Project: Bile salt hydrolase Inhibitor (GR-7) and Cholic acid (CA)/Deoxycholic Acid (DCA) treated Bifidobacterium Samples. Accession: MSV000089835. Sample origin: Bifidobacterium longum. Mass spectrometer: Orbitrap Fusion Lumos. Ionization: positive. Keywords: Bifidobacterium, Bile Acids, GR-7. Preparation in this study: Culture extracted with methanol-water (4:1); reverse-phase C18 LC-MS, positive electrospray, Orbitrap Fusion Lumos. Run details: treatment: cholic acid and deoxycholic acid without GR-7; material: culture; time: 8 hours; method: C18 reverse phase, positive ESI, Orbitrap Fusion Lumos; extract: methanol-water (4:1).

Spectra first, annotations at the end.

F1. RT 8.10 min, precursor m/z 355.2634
- (95.0855, 4) C7H11+
- (133.1011, 5) C10H13+
- (145.1011, 8) C11H13+
- (147.1170, 4) C11H15+
- (157.1015, 5) C12H13+ (C12H22O2 lost)
- (159.1168, 5) C12H15+ (C12H20O2 lost)
- (173.1326, 4) C13H17+ (C11H18O2 lost)
- (199.1483, 6) C15H19+ (C9H16O2 lost)
- (213.1638, 5) C16H21+ (C8H14O2 lost)
- (227.1793, 4) C17H23+ (C7H12O2 lost)
- (239.1795, 5) C18H23+ (C6H12O2 lost)
- (245.1536, 6) C16H21O2+ (C8H14 lost)
- (319.2426, 4) C24H31+ (2 H2O lost)
- (355.2637, 100) precursor
F2. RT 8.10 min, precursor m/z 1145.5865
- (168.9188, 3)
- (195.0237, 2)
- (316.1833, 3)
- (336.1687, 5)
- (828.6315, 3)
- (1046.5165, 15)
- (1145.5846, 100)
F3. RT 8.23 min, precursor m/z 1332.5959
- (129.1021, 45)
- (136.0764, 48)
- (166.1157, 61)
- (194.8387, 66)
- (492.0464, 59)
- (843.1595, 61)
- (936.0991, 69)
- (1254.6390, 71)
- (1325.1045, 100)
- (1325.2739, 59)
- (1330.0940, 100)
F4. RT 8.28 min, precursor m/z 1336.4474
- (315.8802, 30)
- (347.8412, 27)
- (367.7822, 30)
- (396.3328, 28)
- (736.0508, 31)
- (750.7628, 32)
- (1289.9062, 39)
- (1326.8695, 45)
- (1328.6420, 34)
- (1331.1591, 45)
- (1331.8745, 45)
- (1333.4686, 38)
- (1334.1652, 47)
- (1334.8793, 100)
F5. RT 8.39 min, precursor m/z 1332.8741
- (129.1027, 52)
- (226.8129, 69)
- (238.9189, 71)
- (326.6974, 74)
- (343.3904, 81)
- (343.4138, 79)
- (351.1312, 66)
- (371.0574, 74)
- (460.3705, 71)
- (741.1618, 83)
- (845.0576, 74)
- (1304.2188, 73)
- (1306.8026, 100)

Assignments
F1 (355.2634): The ion is C24H35O2+.
F2 (1145.5865): No confident match or formula.
F3 (1332.5959): Unknown.
F4 (1336.4474): Unknown.
F5 (1332.8741): Not annotated.
